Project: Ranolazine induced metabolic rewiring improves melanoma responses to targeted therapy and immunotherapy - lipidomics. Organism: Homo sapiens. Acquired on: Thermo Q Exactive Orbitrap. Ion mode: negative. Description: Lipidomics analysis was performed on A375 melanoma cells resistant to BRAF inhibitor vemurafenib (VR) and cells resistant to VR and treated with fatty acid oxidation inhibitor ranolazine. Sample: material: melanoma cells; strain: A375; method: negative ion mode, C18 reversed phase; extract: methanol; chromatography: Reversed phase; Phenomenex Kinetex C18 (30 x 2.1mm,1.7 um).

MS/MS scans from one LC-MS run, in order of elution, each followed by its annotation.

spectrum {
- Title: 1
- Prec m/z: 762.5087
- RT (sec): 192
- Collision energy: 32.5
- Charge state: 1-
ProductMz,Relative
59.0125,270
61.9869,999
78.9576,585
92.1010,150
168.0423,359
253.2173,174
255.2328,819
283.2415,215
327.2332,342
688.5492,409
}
phosphatidylethanolamine; PE 38:6; C43H74NO8P; [M-H]-.
Peak assignments: 168.0423 C4H11NO4P-; 253.2173 C16H29O2-; 255.2328 C16H31O2-; 327.2332 C22H31O2-

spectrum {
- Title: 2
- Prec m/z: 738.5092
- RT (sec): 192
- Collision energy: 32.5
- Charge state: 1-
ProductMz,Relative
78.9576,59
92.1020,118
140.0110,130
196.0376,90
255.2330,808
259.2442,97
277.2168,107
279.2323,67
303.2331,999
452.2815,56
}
Head-group and chain ions give phosphatidylethanolamine: PE 16:0_20:4, C41H74NO8P, [M-H]-.
Peak assignments: 140.0110 C2H7NO4P-; 196.0376 C5H11NO5P-; 255.2330 C16H31O2-; 277.2168 C18H29O2-; 279.2323 C18H31O2-; 303.2331 C20H31O2-

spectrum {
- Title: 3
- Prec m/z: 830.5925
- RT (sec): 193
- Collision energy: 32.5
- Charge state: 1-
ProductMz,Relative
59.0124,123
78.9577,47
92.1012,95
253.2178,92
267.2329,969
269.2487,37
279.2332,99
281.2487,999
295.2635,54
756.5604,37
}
Likely formula C43H82NO8P ([M+CH3COO]-, ion C45H85NO10P-). Class: Glycerophospholipids.
Peak assignments: 253.2178 C16H29O2-; 267.2329 C17H31O2-; 279.2332 C18H31O2-; 281.2487 C18H33O2-; 295.2635 C19H35O2-

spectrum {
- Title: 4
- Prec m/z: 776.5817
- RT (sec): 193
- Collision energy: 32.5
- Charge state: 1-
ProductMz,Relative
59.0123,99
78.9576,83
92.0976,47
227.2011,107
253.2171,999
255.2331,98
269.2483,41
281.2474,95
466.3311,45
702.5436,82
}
Composition C42H83NO9P-; not identified further.
Peak assignments: 227.2011 C14H27O2-; 253.2171 C16H29O2-; 255.2331 C16H31O2-; 269.2483 C17H33O2-; 281.2474 C18H33O2-; 466.3311 C23H49NO6P-; 702.5436 C39H77NO7P- loss of C3H6O2

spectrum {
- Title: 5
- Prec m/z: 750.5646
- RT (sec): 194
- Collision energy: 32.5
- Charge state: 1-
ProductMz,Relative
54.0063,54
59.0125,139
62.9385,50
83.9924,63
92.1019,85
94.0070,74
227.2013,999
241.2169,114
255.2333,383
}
Likely formula C38H78NO7P ([M+CH3COO]-, ion C40H81NO9P-). Class: Glycerophospholipids.
Peak assignments: 227.2013 C14H27O2-; 241.2169 C15H29O2-; 255.2333 C16H31O2-

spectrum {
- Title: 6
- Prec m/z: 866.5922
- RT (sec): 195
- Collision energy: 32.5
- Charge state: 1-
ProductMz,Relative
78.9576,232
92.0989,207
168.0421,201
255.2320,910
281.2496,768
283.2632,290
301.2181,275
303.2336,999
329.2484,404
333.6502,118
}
Composition C46H86NNaO10P-; not identified further. This ion alone may not settle the call.
Peak assignments: 255.2320 C16H31O2-; 283.2632 C18H35O2-; 303.2336 C20H31O2-; 329.2484 C22H33O2-

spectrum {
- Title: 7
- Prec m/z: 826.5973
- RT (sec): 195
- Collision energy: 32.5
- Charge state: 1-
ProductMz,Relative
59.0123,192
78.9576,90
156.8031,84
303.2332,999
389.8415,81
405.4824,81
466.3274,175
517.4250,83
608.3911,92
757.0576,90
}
Composition C46H85NO9P-; not identified further.
Peak assignments: 303.2332 C20H31O2-; 517.4250 C33H57O4-; 608.3911 C30H59NO9P-

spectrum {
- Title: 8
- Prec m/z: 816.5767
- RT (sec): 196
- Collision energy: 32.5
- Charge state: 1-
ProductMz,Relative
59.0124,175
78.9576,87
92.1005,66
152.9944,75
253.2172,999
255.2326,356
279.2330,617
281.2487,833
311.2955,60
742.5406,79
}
Fragments are those of a phosphatidylcholine. Mass fits PC 34:2, C42H80NO8P, as [M+CH3COO]-.
Peak assignments: 253.2172 C16H29O2-; 255.2326 C16H31O2-; 279.2330 C18H31O2-; 281.2487 C18H33O2-; 311.2955 C20H39O2-; 742.5406 C41H77NO8P- loss of C3H6O2
